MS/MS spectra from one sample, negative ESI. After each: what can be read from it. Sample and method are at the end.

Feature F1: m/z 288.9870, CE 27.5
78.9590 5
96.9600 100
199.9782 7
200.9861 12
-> Likely formula C6H10O11S ([M-H]-, ion C6H9O11S-). Confidence 0.95.
Candidates for C6H10O11S [M-H]-, with the chance of each: O=C(O)C(O)C(O)C(OS(=O)(=O)O)C(O)C(=O)O (in silico): 0.13; 3,4,5,6-tetrahydroxy-2-sulfooxyoxane-2-carboxylic acid, O=C(O)C1(OS(=O)(=O)O)OC(O)C(O)C(O)C1O: 0.07; sulfo 2,3,4,5-tetrahydroxy-6-oxohexaneperoxoate, O=CC(O)C(O)C(O)C(O)C(=O)OOS(=O)(=O)O: 0.05; O=C(O)C(O)C(O)C(O)C(OS(=O)(=O)O)C(=O)O (in silico): 0.04; none of these: 0.71
Fragment ions: 96.9600: HO4S-

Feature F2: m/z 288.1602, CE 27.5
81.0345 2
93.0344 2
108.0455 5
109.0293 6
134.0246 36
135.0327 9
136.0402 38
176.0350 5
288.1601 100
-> Likely formula C17H23NO3 ([M-H]-, ion C17H22NO3-). Confidence 0.97.
Fragment ions: 288.1601: C17H22NO3- precursor; 176.0350: C9H6NO3-; 136.0402: C7H6NO2-; 135.0327: C7H5NO2-•; 134.0246: C7H4NO2-; 109.0293: C6H5O2-; 108.0455: C6H6NO-; 93.0344: C6H5O-; 81.0345: C5H5O-

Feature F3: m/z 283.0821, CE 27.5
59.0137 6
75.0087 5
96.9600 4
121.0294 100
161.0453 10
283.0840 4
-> Likely formula C13H16O7 ([M-H]-, ion C13H15O7-). Confidence 0.98.
Fragment ions: 283.0840: C13H15O7- precursor; 161.0453: C6H9O5-; 121.0294: C7H5O2-; 75.0087: C2H3O3-; 59.0137: C2H3O2-

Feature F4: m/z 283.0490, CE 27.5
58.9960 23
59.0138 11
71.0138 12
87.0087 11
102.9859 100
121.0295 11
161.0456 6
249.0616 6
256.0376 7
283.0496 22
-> Likely formula C9H16O8S ([M-H]-, ion C9H15O8S-). Confidence 0.97.
Candidates for C9H16O8S [M-H]-, with the chance of each: O=C(O)C(CS)OC1OC(CO)C(O)C(O)C1O (in silico): 0.19; O=C(O)C1(S)CC(O)C(O)C(C(O)C(O)CO)O1: 0.04; none of these: 0.77
Fragment ions: 283.0496: C9H15O8S- precursor; 249.0616: C9H13O8-; 161.0456: C6H9O5-; 121.0295: C7H5O2-; 102.9859: C3H3O2S-; 87.0087: C3H3O3-; 71.0138: C3H3O2-; 59.0138: C2H3O2-; 58.9960: C2H3S-

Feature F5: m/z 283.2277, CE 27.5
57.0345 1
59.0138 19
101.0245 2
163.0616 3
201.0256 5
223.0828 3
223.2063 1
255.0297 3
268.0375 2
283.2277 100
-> The ion is C17H31O3-. Confidence 0.90.
Fragment ions: 283.2277: C17H31O3- precursor; 223.2063: C15H27O-; 101.0245: C4H5O3-; 59.0138: C2H3O2-; 57.0345: C3H5O-

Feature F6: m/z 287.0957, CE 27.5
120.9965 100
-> Likely formula C13H20O5S ([M-H]-, ion C13H19O5S-). Confidence 0.75.
Candidates for C13H20O5S [M-H]-, with the chance of each: 3-(3-tert-butyl-2-hydroxyphenoxy)propane-1-sulfonic acid, CC(C)(C)c1cccc(OCCCS(=O)(=O)O)c1O: 0.12; none of these: 0.88
Fragment ions: 120.9965: C3H5O3S-

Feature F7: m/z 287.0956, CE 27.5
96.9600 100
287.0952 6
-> Likely formula C13H20O5S ([M-H]-, ion C13H19O5S-). Confidence 0.98.
Fragment ions: 287.0952: C13H19O5S- precursor; 96.9600: HO4S-

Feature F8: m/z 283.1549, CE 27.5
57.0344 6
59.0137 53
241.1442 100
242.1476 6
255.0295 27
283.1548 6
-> Likely formula C15H24O5 ([M-H]-, ion C15H23O5-). Confidence 0.94.
Fragment ions: 283.1548: C15H23O5- precursor; 241.1442: C13H21O4-; 59.0137: C2H3O2-; 57.0344: C3H5O-

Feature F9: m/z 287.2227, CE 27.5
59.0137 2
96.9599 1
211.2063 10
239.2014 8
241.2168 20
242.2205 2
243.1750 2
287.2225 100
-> The ion is C16H31O4-. Likely class: Fatty Acyls. Confidence 1.00.
Fragment ions: 287.2225: C16H31O4- precursor; 241.2168: C15H29O2-; 239.2014: C15H27O2-; 211.2063: C14H27O-; 59.0137: C2H3O2-

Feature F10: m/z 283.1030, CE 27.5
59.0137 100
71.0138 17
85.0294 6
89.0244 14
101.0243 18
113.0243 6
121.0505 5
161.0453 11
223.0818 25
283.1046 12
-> The ion is C10H19O9-. Confidence 1.00.
Fragment ions: 283.1046: C10H19O9- precursor; 223.0818: C8H15O7-; 161.0453: C6H9O5-; 121.0505: C4H9O4-; 113.0243: C5H5O3-; 101.0243: C4H5O3-; 89.0244: C3H5O3-; 85.0294: C4H5O2-; 71.0138: C3H3O2-; 59.0137: C2H3O2-

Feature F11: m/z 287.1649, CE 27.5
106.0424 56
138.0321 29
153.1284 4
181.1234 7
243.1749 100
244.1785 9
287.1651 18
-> Likely formula C18H24O3 ([M-H]-, ion C18H23O3-). Confidence 0.98.
Candidates for C18H24O3 [M-H]-, with the chance of each: 2-[4-(3,7-dimethylocta-2,6-dienoxy)phenyl]acetic acid, CC(C)=CCCC(C)=CCOc1ccc(CC(=O)O)cc1 (in silico): 0.11; CC1(C)C2CCC1(C)C(OC(C(=O)O)c1ccccc1)C2: 0.05; none of these: 0.84
Fragment ions: 287.1651: C18H23O3- precursor; 243.1749: C17H23O-; 181.1234: C11H17O2-; 153.1284: C10H17O-; 138.0321: C7H6O3-•; 106.0424: C7H6O-•

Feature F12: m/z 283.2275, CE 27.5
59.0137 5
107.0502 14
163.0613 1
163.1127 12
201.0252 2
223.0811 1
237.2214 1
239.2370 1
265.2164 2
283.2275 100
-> The ion is C17H31O3-. Confidence 0.91.
Fragment ions: 283.2275: C17H31O3- precursor; 107.0502: C7H7O-; 59.0137: C2H3O2-

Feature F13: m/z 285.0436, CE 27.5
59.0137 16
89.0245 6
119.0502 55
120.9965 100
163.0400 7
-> Likely formula C12H14O6S ([M-H]-, ion C12H13O6S-). Likely class: Phenylpropanoic acids. Confidence 0.98.
Fragment ions: 163.0400: C9H7O3-; 120.9965: C3H5O3S-; 119.0502: C8H7O-; 89.0245: C3H5O3-; 59.0137: C2H3O2-

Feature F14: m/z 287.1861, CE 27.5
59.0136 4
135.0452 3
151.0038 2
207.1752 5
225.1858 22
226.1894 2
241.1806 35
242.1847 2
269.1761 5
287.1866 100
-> The ion is C15H27O5-. Confidence 1.00.
Fragment ions: 287.1866: C15H27O5- precursor; 269.1761: C15H25O4-; 241.1806: C14H25O3-; 225.1858: C14H25O2-; 207.1752: C14H23O-; 135.0452: C8H7O2-; 59.0136: C2H3O2-

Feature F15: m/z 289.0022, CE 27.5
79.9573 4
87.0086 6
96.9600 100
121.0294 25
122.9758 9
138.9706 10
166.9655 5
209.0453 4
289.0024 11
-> Likely formula C10H10O8S ([M-H]-, ion C10H9O8S-). Confidence 0.84.
Fragment ions: 289.0024: C10H9O8S- precursor; 209.0453: C10H9O5-; 166.9655: C3H3O6S-; 138.9706: C2H3O5S-; 122.9758: C2H3O4S-; 121.0294: C7H5O2-; 96.9600: HO4S-; 87.0086: C3H3O3-

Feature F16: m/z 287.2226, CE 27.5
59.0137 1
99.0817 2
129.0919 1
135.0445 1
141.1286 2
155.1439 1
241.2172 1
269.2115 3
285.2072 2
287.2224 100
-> The ion is C16H31O4-. Confidence 1.00.
Fragment ions: 287.2224: C16H31O4- precursor; 269.2115: C16H29O3-; 241.2172: C15H29O2-; 155.1439: C10H19O-; 141.1286: C9H17O-; 129.0919: C7H13O2-; 99.0817: C6H11O-; 59.0137: C2H3O2-

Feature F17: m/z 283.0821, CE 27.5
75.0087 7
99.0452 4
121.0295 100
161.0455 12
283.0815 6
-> Likely formula C13H16O7 ([M-H]-, ion C13H15O7-). Confidence 0.96.
Fragment ions: 283.0815: C13H15O7- precursor; 161.0455: C6H9O5-; 121.0295: C7H5O2-; 99.0452: C5H7O2-; 75.0087: C2H3O3-

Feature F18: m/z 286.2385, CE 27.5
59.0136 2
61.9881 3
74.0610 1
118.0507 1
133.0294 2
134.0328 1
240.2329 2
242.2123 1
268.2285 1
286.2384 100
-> The ion is C16H32NO3-. Confidence 1.00.
Fragment ions: 286.2384: C16H32NO3- precursor; 268.2285: C16H30NO2-; 242.2123: C14H28NO2-; 240.2329: C15H30NO-; 118.0507: C4H8NO3-; 74.0610: C3H8NO-; 59.0136: C2H3O2-

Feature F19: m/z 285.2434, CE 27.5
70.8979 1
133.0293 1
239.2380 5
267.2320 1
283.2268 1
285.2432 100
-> The ion is C17H33O3-. Likely class: Fatty Acyls. Confidence 1.00.
Fragment ions: 285.2432: C17H33O3- precursor; 239.2380: C16H31O-

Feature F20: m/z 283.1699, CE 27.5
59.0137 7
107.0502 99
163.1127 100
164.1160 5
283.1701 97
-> Likely formula C19H24O2 ([M-H]-, ion C19H23O2-). Likely class: Benzene and substituted derivatives. Confidence 1.00.
Candidates for C19H24O2 [M-H]-, with the chance of each: Cc1ccc(O)c(Cc2cc(C)cc(C(C)(C)C)c2O)c1: 0.39; 3-butyl-2-[(2-hydroxy-5-methylphenyl)methyl]-4-methylphenol, CCCCc1c(C)ccc(O)c1Cc1cc(C)ccc1O: 0.03; none of these: 0.58
Fragment ions: 283.1701: C19H23O2- precursor; 163.1127: C11H15O-; 107.0502: C7H7O-; 59.0137: C2H3O2-

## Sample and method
Organism listed for the study: Salix chienii
Instrument: Q Exactive
Dataset: Reference metabolome of Salix chienii, several tissues, redundant spectra removed
